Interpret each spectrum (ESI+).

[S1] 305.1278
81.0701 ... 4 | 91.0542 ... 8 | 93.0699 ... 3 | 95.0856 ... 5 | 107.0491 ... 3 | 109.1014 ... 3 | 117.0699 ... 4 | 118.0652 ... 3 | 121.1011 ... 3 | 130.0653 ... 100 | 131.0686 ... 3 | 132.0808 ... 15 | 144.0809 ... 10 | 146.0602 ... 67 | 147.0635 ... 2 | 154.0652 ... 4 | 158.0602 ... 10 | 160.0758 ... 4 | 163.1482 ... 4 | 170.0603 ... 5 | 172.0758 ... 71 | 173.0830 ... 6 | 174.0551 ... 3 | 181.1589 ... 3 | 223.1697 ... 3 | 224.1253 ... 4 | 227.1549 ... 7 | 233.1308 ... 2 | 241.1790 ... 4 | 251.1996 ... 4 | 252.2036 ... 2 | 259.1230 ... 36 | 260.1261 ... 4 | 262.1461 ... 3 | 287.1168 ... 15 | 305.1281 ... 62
Ion C19H17N2O2+, likely [M+H]+ of C19H16N2O2; structure open. Likely class: Indoles and derivatives. Confidence 0.94. tR 3.2 min.
Peak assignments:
- 81.0701 C6H9+
- 91.0542 C7H7+
- 95.0856 C7H11+
- 130.0653 C9H8N+
- 132.0808 C9H10N+
- 144.0809 C10H10N+
- 146.0602 C9H8NO+
- 158.0602 C10H8NO+
- 160.0758 C10H10NO+
- 170.0603 C11H8NO+
- 172.0758 C11H10NO+
- 259.1230 C18H15N2+ (loss of CH2O2)
- 287.1168 C19H15N2O+ (loss of H2O)
- 305.1281 C19H17N2O2+ precursor
Candidates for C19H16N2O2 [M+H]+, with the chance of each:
- O=C(Cc1c[nH]c2ccccc12)Cc1c[nH]c2ccc(O)cc12 (in silico) 8%
- O=C(Cc1c[nH]c2ccccc12)OCc1c[nH]c2ccccc12 (in silico) 4%
- something else 88%

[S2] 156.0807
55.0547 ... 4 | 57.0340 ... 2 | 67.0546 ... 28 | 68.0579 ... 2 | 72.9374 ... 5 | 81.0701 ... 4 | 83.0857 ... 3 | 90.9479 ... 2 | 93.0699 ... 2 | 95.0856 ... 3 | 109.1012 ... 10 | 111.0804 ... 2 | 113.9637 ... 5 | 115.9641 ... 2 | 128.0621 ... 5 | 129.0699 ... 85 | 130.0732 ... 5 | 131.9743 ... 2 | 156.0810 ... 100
Ion formula C11H10N+; adduct and structure open. Confidence 0.96. tR 3.1 min.
Peak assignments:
- 67.0546 C5H7+ (loss of C6H3N)
- 129.0699 C10H9+ (loss of HCN)
- 156.0810 C11H10N+ precursor

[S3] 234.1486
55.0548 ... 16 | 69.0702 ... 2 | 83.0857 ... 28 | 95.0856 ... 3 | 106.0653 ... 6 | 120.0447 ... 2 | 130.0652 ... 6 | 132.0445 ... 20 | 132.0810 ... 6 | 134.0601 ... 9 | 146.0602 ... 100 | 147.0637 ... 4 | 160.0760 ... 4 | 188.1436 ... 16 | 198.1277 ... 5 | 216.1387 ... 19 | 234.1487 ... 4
Ion formula C14H20NO2+; adduct and structure open. Confidence 1.00. tR 3.2 min.
Peak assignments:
- 55.0548 C4H7+
- 83.0857 C6H11+
- 106.0653 C7H8N+
- 130.0652 C9H8N+
- 132.0445 C8H6NO+
- 132.0810 C9H10N+
- 134.0601 C8H8NO+
- 146.0602 C9H8NO+ (loss of C5H12O)
- 188.1436 C13H18N+ (loss of CH2O2)
- 198.1277 C14H16N+ (loss of 2 H2O)
- 216.1387 C14H18NO+ (loss of H2O)
- 234.1487 C14H20NO2+ precursor

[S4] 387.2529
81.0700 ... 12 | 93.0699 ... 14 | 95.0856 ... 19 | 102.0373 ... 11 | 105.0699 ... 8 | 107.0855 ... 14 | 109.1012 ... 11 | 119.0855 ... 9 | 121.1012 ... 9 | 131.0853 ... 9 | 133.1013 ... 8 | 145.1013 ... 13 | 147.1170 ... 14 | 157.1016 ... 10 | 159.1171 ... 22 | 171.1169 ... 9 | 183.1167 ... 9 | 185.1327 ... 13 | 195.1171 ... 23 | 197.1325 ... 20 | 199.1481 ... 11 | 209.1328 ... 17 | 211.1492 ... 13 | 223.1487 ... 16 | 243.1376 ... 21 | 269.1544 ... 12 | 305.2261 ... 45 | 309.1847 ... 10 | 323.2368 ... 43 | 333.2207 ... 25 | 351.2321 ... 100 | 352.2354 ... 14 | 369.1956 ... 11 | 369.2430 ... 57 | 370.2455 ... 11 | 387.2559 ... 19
Ion formula C24H35O4+; adduct and structure open. Likely class: Steroids and steroid derivatives. Confidence 1.00. tR 3.1 min.
Peak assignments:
- 81.0700 C6H9+
- 93.0699 C7H9+
- 95.0856 C7H11+
- 105.0699 C8H9+
- 107.0855 C8H11+
- 109.1012 C8H13+
- 119.0855 C9H11+
- 121.1012 C9H13+
- 131.0853 C10H11+
- 133.1013 C10H13+
- 145.1013 C11H13+
- 147.1170 C11H15+
- 157.1016 C12H13+
- 159.1171 C12H15+
- 171.1169 C13H15+
- 183.1167 C14H15+
- 185.1327 C14H17+
- 195.1171 C15H15+
- 197.1325 C15H17+
- 199.1481 C15H19+
- 209.1328 C16H17+
- 211.1492 C16H19+
- 223.1487 C17H19+
- 243.1376 C16H19O2+
- 269.1544 C18H21O2+
- 305.2261 C23H29+ (loss of CH6O4)
- 309.1847 C21H25O2+ (loss of C3H10O2)
- 323.2368 C23H31O+ (loss of CH2O2 + H2O)
- 333.2207 C24H29O+ (loss of 3 H2O)
- 351.2321 C24H31O2+ (loss of 2 H2O)
- 369.2430 C24H33O3+ (loss of H2O)
- 387.2559 C24H35O4+ precursor

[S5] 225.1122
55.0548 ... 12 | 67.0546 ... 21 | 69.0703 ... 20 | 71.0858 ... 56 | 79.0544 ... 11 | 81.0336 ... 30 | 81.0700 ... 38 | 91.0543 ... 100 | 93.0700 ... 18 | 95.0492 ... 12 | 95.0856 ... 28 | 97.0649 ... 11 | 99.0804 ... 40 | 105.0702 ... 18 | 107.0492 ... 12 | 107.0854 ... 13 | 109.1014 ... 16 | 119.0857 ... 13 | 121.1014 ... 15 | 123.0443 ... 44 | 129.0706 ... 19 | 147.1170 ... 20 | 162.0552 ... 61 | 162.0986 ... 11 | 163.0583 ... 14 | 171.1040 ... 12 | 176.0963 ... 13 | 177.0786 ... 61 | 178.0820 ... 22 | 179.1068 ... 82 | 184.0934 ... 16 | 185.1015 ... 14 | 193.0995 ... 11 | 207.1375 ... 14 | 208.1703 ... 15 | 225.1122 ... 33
Ion C12H17O4+, likely [M+H]+ of C12H16O4; structure open. Confidence 0.94. tR 3.2 min.
Peak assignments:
- 55.0548 C4H7+
- 67.0546 C5H7+
- 69.0703 C5H9+
- 71.0858 C5H11+
- 79.0544 C6H7+
- 81.0336 C5H5O+
- 81.0700 C6H9+
- 91.0543 C7H7+
- 93.0700 C7H9+
- 95.0492 C6H7O+
- 95.0856 C7H11+
- 97.0649 C6H9O+
- 99.0804 C6H11O+
- 105.0702 C8H9+
- 107.0492 C7H7O+
- 107.0854 C8H11+
- 109.1014 C8H13+
- 119.0857 C9H11+
- 121.1014 C9H13+
- 123.0443 C7H7O2+
- 129.0706 C10H9+ (loss of C2H8O4)
- 147.1170 C11H15+ (loss of CH2O4)
- 179.1068 C11H15O2+ (loss of CH2O2)
- 225.1122 C12H17O4+ precursor
Candidates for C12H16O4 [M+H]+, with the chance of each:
- 2,4,6-trihydroxyphenylhexan-1-one, CCCCCC(=O)c1c(O)cc(O)cc1O 6%
- 1-(2,3,5-trihydroxyphenyl)hexan-1-one, CCCCCC(=O)c1cc(O)cc(O)c1O 4%
- something else 90%

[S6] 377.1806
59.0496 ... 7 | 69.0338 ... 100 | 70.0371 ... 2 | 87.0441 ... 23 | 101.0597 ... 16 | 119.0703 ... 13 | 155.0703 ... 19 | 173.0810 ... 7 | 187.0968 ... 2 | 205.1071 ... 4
Ion formula C17H29O9+; adduct and structure open. Likely class: Carboxylic acids and derivatives. Confidence 0.98. tR 3.1 min.
Peak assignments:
- 59.0496 C3H7O+
- 69.0338 C4H5O+
- 87.0441 C4H7O2+
- 101.0597 C5H9O2+
- 119.0703 C5H11O3+
- 155.0703 C8H11O3+
- 173.0810 C8H13O4+
- 205.1071 C9H17O5+

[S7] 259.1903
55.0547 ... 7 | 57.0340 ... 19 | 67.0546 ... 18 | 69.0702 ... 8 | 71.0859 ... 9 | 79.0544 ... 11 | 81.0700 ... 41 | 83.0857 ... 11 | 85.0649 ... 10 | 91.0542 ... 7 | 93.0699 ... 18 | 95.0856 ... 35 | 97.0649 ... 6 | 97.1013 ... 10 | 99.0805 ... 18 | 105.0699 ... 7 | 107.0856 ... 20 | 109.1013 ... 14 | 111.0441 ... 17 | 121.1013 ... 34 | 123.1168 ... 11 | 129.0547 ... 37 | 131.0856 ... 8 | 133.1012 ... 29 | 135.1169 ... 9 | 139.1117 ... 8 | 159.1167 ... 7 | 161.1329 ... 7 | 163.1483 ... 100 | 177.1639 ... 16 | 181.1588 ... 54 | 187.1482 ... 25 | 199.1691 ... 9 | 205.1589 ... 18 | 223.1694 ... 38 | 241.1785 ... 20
Ion C14H27O4+, likely [M+H]+ of C14H26O4; structure open. Confidence 0.89. tR 3.2 min.
Peak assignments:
- 55.0547 C4H7+
- 57.0340 C3H5O+
- 67.0546 C5H7+
- 69.0702 C5H9+
- 71.0859 C5H11+
- 79.0544 C6H7+
- 81.0700 C6H9+
- 83.0857 C6H11+
- 85.0649 C5H9O+
- 91.0542 C7H7+
- 93.0699 C7H9+
- 95.0856 C7H11+
- 97.0649 C6H9O+
- 97.1013 C7H13+
- 99.0805 C6H11O+
- 105.0699 C8H9+
- 107.0856 C8H11+
- 109.1013 C8H13+
- 111.0441 C6H7O2+
- 121.1013 C9H13+
- 123.1168 C9H15+
- 129.0547 C6H9O3+
- 131.0856 C10H11+
- 133.1012 C10H13+
- 135.1169 C10H15+
- 139.1117 C9H15O+
- 159.1167 C12H15+
- 161.1329 C12H17+ (loss of C2H10O4)
- 163.1483 C12H19+ (loss of C2H8O4)
- 177.1639 C13H21+ (loss of CH6O4)
- 181.1588 C12H21O+ (loss of C2H6O3)
- 187.1482 C14H19+ (loss of H8O4)
- 199.1691 C12H23O2+ (loss of C2H4O2)
- 205.1589 C14H21O+ (loss of 3 H2O)
- 223.1694 C14H23O2+ (loss of 2 H2O)

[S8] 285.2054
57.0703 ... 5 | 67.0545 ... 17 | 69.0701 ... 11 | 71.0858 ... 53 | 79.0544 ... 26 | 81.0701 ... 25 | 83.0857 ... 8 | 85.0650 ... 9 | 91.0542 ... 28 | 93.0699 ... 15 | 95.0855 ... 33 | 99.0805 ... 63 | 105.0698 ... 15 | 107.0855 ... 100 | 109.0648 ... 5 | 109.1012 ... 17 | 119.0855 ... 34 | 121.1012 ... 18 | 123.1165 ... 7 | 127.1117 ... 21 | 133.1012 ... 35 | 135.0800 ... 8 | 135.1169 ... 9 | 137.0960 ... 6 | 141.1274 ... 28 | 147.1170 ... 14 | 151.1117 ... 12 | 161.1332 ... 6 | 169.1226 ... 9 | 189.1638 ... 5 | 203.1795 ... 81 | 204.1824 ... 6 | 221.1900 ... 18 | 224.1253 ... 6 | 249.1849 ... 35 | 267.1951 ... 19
Ion C16H29O4+, likely [M+H]+ of C16H28O4; structure open. Confidence 0.81. tR 3.0 min.
Peak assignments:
- 57.0703 C4H9+
- 67.0545 C5H7+
- 69.0701 C5H9+
- 71.0858 C5H11+
- 79.0544 C6H7+
- 81.0701 C6H9+
- 83.0857 C6H11+
- 85.0650 C5H9O+
- 91.0542 C7H7+
- 93.0699 C7H9+
- 95.0855 C7H11+
- 99.0805 C6H11O+
- 105.0698 C8H9+
- 107.0855 C8H11+
- 109.0648 C7H9O+
- 109.1012 C8H13+
- 119.0855 C9H11+
- 121.1012 C9H13+
- 123.1165 C9H15+
- 127.1117 C8H15O+
- 133.1012 C10H13+
- 135.0800 C9H11O+
- 135.1169 C10H15+
- 137.0960 C9H13O+
- 141.1274 C9H17O+
- 147.1170 C11H15+
- 151.1117 C10H15O+
- 169.1226 C10H17O2+
- 189.1638 C14H21+ (loss of C2H8O4)
- 203.1795 C15H23+ (loss of CH6O4)
- 221.1900 C15H25O+ (loss of CH2O2 + H2O)
- 249.1849 C16H25O2+ (loss of 2 H2O)
- 267.1951 C16H27O3+ (loss of H2O)

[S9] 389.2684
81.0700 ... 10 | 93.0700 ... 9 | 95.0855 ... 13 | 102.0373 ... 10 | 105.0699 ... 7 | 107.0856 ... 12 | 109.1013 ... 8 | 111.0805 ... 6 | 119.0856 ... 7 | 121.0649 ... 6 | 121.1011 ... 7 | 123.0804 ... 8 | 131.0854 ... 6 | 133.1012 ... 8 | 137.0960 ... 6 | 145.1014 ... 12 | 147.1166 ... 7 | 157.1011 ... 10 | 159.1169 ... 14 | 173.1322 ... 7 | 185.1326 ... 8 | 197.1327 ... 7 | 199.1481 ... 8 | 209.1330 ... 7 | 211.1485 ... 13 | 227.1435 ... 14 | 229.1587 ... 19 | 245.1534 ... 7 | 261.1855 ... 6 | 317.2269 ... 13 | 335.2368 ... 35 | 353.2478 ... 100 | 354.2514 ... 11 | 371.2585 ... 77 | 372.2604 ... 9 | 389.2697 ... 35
Ion formula C24H37O4+; adduct and structure open. Likely class: Steroids and steroid derivatives. Confidence 1.00. tR 3.0 min.
Peak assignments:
- 81.0700 C6H9+
- 93.0700 C7H9+
- 95.0855 C7H11+
- 105.0699 C8H9+
- 107.0856 C8H11+
- 109.1013 C8H13+
- 111.0805 C7H11O+
- 119.0856 C9H11+
- 121.0649 C8H9O+
- 121.1011 C9H13+
- 123.0804 C8H11O+
- 131.0854 C10H11+
- 133.1012 C10H13+
- 137.0960 C9H13O+
- 145.1014 C11H13+
- 147.1166 C11H15+
- 157.1011 C12H13+
- 159.1169 C12H15+
- 173.1322 C13H17+
- 185.1326 C14H17+
- 197.1327 C15H17+
- 199.1481 C15H19+
- 209.1330 C16H17+
- 211.1485 C16H19+
- 227.1435 C16H19O+
- 229.1587 C16H21O+
- 245.1534 C16H21O2+
- 261.1855 C17H25O2+
- 317.2269 C24H29+ (loss of H8O4)
- 335.2368 C24H31O+ (loss of 3 H2O)
- 353.2478 C24H33O2+ (loss of 2 H2O)
- 371.2585 C24H35O3+ (loss of H2O)
- 389.2697 C24H37O4+ precursor

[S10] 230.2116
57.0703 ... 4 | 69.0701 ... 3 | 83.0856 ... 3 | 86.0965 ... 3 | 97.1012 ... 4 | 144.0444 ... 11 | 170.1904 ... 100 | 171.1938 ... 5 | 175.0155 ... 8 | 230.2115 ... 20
Ion C13H28NO2+, likely [M+H]+ of C13H27NO2; structure open. Likely class: Carboxylic acids and derivatives. Confidence 0.96. tR 3.1 min.
Peak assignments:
- 170.1904 C11H24N+ (loss of C2H4O2)
- 230.2115 C13H28NO2+ precursor

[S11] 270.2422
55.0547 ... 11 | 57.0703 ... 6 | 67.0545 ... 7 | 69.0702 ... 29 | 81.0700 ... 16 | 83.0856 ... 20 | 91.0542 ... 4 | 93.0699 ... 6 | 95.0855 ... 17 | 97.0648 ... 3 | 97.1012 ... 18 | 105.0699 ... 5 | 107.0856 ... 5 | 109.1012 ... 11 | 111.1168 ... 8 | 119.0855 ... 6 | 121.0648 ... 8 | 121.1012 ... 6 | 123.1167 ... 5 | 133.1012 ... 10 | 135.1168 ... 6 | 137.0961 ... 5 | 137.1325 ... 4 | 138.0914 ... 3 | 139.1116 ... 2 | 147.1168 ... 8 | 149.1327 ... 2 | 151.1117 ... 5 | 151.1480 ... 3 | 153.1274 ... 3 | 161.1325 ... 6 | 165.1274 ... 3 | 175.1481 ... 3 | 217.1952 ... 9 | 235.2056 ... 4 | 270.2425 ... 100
Ion formula C16H32NO2+; adduct and structure open. Confidence 0.99. tR 3.0 min.
Peak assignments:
- 55.0547 C4H7+
- 57.0703 C4H9+
- 67.0545 C5H7+
- 69.0702 C5H9+
- 81.0700 C6H9+
- 83.0856 C6H11+
- 91.0542 C7H7+
- 93.0699 C7H9+
- 95.0855 C7H11+
- 97.0648 C6H9O+
- 97.1012 C7H13+
- 105.0699 C8H9+
- 107.0856 C8H11+
- 109.1012 C8H13+
- 111.1168 C8H15+
- 119.0855 C9H11+
- 121.0648 C8H9O+
- 121.1012 C9H13+
- 123.1167 C9H15+
- 133.1012 C10H13+
- 135.1168 C10H15+
- 137.0961 C9H13O+
- 137.1325 C10H17+
- 139.1116 C9H15O+
- 147.1168 C11H15+
- 151.1480 C11H19+
- 153.1274 C10H17O+
- 175.1481 C13H19+ (loss of C3H13NO2)
- 217.1952 C16H25+ (loss of 2 H2O + NH3)
- 235.2056 C16H27O+ (loss of H2O + NH3)
- 270.2425 C16H32NO2+ precursor

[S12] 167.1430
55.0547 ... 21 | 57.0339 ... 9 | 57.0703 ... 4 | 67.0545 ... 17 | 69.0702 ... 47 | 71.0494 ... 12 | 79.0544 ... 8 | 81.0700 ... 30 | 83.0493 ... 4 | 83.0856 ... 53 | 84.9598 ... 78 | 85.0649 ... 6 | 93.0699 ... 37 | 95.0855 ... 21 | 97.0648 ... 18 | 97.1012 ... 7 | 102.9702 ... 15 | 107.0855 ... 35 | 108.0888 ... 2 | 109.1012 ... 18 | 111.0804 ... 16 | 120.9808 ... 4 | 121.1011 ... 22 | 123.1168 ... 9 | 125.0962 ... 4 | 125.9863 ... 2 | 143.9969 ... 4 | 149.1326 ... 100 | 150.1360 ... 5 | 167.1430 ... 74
Ion formula C11H19O+; adduct and structure open. Confidence 1.00. tR 2.9 min.
Peak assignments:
- 55.0547 C4H7+
- 57.0339 C3H5O+
- 57.0703 C4H9+
- 67.0545 C5H7+
- 69.0702 C5H9+ (loss of C6H10O)
- 71.0494 C4H7O+ (loss of C7H12)
- 79.0544 C6H7+ (loss of C5H12O)
- 81.0700 C6H9+ (loss of C5H10O)
- 83.0493 C5H7O+ (loss of C6H12)
- 83.0856 C6H11+ (loss of C5H8O)
- 85.0649 C5H9O+ (loss of C6H10)
- 93.0699 C7H9+ (loss of C4H10O)
- 95.0855 C7H11+ (loss of C4H8O)
- 97.0648 C6H9O+ (loss of C5H10)
- 97.1012 C7H13+ (loss of C4H6O)
- 107.0855 C8H11+ (loss of C3H8O)
- 109.1012 C8H13+ (loss of C3H6O)
- 111.0804 C7H11O+ (loss of C4H8)
- 121.1011 C9H13+ (loss of C2H6O)
- 123.1168 C9H15+ (loss of C2H4O)
- 125.0962 C8H13O+ (loss of C3H6)
- 149.1326 C11H17+ (loss of H2O)
- 167.1430 C11H19O+ precursor

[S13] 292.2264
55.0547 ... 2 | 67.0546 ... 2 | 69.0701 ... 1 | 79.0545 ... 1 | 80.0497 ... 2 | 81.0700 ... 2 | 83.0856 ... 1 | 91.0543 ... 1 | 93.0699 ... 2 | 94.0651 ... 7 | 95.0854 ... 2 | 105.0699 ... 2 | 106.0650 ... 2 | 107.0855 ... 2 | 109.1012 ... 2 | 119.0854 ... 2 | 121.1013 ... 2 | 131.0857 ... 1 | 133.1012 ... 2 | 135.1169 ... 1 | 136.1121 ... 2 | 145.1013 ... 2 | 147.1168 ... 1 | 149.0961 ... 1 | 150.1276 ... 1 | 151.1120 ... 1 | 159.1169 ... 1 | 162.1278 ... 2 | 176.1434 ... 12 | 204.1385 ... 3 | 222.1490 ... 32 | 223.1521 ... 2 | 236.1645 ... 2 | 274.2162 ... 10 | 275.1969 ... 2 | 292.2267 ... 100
Ion formula C18H30NO2+; adduct and structure open. Confidence 0.99. tR 3.1 min.
Peak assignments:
- 55.0547 C4H7+
- 67.0546 C5H7+
- 80.0497 C5H6N+
- 81.0700 C6H9+
- 91.0543 C7H7+
- 93.0699 C7H9+
- 94.0651 C6H8N+
- 95.0854 C7H11+
- 105.0699 C8H9+
- 106.0650 C7H8N+
- 107.0855 C8H11+
- 109.1012 C8H13+
- 119.0854 C9H11+
- 121.1013 C9H13+
- 131.0857 C10H11+
- 133.1012 C10H13+
- 136.1121 C9H14N+
- 145.1013 C11H13+
- 147.1168 C11H15+
- 151.1120 C10H15O+
- 162.1278 C11H16N+
- 176.1434 C12H18N+
- 204.1385 C13H18NO+ (loss of C5H12O)
- 222.1490 C13H20NO2+ (loss of C5H10)
- 236.1645 C14H22NO2+ (loss of C4H8)
- 274.2162 C18H28NO+ (loss of H2O)
- 292.2267 C18H30NO2+ precursor

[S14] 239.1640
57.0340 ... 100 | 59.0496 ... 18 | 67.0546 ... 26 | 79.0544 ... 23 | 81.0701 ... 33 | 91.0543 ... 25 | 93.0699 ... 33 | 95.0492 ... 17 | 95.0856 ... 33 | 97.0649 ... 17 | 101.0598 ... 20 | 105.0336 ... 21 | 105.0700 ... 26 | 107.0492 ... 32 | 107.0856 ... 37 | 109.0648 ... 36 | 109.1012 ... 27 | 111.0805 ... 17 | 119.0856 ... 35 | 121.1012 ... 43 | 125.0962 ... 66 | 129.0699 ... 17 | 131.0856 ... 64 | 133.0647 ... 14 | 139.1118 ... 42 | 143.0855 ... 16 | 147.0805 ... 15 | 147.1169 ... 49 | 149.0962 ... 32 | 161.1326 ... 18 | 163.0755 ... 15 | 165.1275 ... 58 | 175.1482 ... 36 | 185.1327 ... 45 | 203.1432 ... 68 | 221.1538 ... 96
Ion formula C14H23O3+; adduct and structure open. Confidence 0.99. tR 3.1 min.
Peak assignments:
- 57.0340 C3H5O+
- 59.0496 C3H7O+
- 67.0546 C5H7+
- 79.0544 C6H7+
- 81.0701 C6H9+
- 91.0543 C7H7+
- 93.0699 C7H9+
- 95.0492 C6H7O+
- 95.0856 C7H11+
- 97.0649 C6H9O+
- 101.0598 C5H9O2+
- 105.0336 C7H5O+
- 105.0700 C8H9+
- 107.0492 C7H7O+
- 107.0856 C8H11+
- 109.0648 C7H9O+
- 109.1012 C8H13+
- 111.0805 C7H11O+
- 119.0856 C9H11+
- 121.1012 C9H13+
- 125.0962 C8H13O+
- 129.0699 C10H9+
- 131.0856 C10H11+
- 139.1118 C9H15O+
- 143.0855 C11H11+ (loss of C3H12O3)
- 147.1169 C11H15+ (loss of C3H8O3)
- 149.0962 C10H13O+ (loss of C4H10O2)
- 161.1326 C12H17+ (loss of C2H6O3)
- 165.1275 C11H17O+ (loss of C3H6O2)
- 175.1482 C13H19+ (loss of CH2O2 + H2O)
- 185.1327 C14H17+ (loss of 3 H2O)
- 203.1432 C14H19O+ (loss of 2 H2O)
- 221.1538 C14H21O2+ (loss of H2O)

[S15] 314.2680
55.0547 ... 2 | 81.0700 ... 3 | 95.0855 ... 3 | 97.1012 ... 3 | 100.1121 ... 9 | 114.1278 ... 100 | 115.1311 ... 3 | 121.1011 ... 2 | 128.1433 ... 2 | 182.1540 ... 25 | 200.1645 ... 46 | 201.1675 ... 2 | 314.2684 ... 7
Ion formula C18H36NO3+; adduct and structure open. Confidence 0.99. tR 3.1 min.
Peak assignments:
- 100.1121 C6H14N+
- 114.1278 C7H16N+
- 182.1540 C11H20NO+
- 200.1645 C11H22NO2+
- 314.2684 C18H36NO3+ precursor

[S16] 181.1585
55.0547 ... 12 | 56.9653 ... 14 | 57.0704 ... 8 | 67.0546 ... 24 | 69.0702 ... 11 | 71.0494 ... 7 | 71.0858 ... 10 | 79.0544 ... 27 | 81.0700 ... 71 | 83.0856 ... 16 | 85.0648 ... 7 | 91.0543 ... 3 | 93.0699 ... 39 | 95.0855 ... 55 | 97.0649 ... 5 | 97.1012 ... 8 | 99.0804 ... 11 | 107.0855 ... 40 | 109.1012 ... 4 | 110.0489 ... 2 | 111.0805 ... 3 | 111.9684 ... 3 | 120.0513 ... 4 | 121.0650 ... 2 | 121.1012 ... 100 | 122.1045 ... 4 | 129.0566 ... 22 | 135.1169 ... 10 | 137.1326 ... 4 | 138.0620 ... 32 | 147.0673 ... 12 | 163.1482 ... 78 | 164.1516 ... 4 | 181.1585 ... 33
Ion formula C12H21O+; adduct and structure open. Confidence 1.00. tR 3.0 min.
Peak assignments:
- 55.0547 C4H7+
- 57.0704 C4H9+
- 67.0546 C5H7+
- 69.0702 C5H9+
- 71.0494 C4H7O+
- 71.0858 C5H11+
- 79.0544 C6H7+
- 81.0700 C6H9+
- 83.0856 C6H11+ (loss of C6H10O)
- 85.0648 C5H9O+ (loss of C7H12)
- 93.0699 C7H9+ (loss of C5H12O)
- 95.0855 C7H11+ (loss of C5H10O)
- 97.0649 C6H9O+ (loss of C6H12)
- 97.1012 C7H13+ (loss of C5H8O)
- 99.0804 C6H11O+ (loss of C6H10)
- 107.0855 C8H11+ (loss of C4H10O)
- 109.1012 C8H13+ (loss of C4H8O)
- 121.1012 C9H13+ (loss of C3H8O)
- 135.1169 C10H15+ (loss of C2H6O)
- 137.1326 C10H17+ (loss of C2H4O)
- 163.1482 C12H19+ (loss of H2O)
- 181.1585 C12H21O+ precursor

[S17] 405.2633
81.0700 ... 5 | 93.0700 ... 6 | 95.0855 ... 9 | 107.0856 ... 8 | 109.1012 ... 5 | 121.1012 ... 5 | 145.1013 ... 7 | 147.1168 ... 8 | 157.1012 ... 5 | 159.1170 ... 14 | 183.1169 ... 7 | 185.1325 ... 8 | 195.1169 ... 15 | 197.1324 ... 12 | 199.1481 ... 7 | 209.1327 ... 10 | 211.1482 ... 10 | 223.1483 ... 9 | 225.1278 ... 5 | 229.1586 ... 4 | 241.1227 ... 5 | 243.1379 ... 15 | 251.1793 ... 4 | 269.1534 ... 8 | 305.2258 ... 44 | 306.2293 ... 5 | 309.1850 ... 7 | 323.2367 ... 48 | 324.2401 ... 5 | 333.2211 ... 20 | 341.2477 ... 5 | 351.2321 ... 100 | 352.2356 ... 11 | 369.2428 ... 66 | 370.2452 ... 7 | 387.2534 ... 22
Putatively 3a-7,12-diketo-cholanic-acid (C24H36O5, [M+H]+): CC(CCC(=O)O)C1CCC2C3C(=O)CC4CC(O)CCC4(C)C3CC(=O)C12C. Class: Lipids and lipid-like molecules / Steroids and steroid derivatives. tR 3.0 min.
Peak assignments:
- 93.0700 C7H9+
- 95.0855 C7H11+
- 107.0856 C8H11+
- 109.1012 C8H13+
- 121.1012 C9H13+
- 145.1013 C11H13+
- 147.1168 C11H15+
- 157.1012 C12H13+
- 159.1170 C12H15+
- 183.1169 C14H15+
- 185.1325 C14H17+
- 195.1169 C15H15+
- 197.1324 C15H17+
- 199.1481 C15H19+
- 209.1327 C16H17+
- 211.1482 C16H19+
- 229.1586 C16H21O+
- 243.1379 C16H19O2+
- 305.2258 C23H29+
- 309.1850 C21H25O2+ (loss of C3H12O3)
- 323.2367 C23H31O+ (loss of CH6O4)
- 333.2211 C24H29O+ (loss of H8O4)
- 341.2477 C23H33O2+ (loss of CH2O2 + H2O)
- 351.2321 C24H31O2+ (loss of 3 H2O)
- 369.2428 C24H33O3+ (loss of 2 H2O)
- 387.2534 C24H35O4+ (loss of H2O)

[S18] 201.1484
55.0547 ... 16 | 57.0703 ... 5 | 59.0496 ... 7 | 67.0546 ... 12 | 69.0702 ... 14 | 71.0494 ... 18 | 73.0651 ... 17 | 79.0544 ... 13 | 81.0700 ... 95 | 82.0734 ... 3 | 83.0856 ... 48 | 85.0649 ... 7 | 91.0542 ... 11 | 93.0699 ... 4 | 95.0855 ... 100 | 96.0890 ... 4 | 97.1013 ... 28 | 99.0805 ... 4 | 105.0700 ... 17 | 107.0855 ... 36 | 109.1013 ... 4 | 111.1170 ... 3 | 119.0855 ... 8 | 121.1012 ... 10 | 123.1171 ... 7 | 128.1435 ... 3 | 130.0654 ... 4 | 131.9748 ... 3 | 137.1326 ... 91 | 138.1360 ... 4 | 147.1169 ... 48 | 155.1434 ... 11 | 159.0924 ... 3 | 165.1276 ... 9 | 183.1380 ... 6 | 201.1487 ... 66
Level 3: related to the [M+H-H2O]+ ion of Brassylic acid, O=C(O)CCCCCCCCCCCC(=O)O, with -C2H2 (-26.0157 Da). Ion formula C11H21O3+. The link is tentative. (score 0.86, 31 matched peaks). tR 3.0 min.
Peak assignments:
- 55.0547 C4H7+
- 57.0703 C4H9+
- 59.0496 C3H7O+
- 67.0546 C5H7+
- 69.0702 C5H9+
- 71.0494 C4H7O+
- 73.0651 C4H9O+
- 79.0544 C6H7+
- 81.0700 C6H9+
- 83.0856 C6H11+
- 85.0649 C5H9O+
- 91.0542 C7H7+
- 93.0699 C7H9+
- 95.0855 C7H11+
- 97.1013 C7H13+
- 99.0805 C6H11O+
- 105.0700 C8H9+ (loss of C3H12O3)
- 107.0855 C8H11+ (loss of C3H10O3)
- 109.1013 C8H13+ (loss of C3H8O3)
- 111.1170 C8H15+ (loss of C3H6O3)
- 119.0855 C9H11+ (loss of C2H10O3)
- 121.1012 C9H13+ (loss of C2H8O3)
- 123.1171 C9H15+ (loss of C2H6O3)
- 137.1326 C10H17+ (loss of CH2O2 + H2O)
- 147.1169 C11H15+ (loss of 3 H2O)
- 155.1434 C10H19O+ (loss of CH2O2)
- 165.1276 C11H17O+ (loss of 2 H2O)
- 183.1380 C11H19O2+ (loss of H2O)
- 201.1487 C11H21O3+ precursor

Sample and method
Source given for the study: environmental samples
MS platform: Q Exactive
Preparation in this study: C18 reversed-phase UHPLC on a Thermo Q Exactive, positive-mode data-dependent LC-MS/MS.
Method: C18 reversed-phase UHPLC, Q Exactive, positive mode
Study: EMP 500 Metabolomics
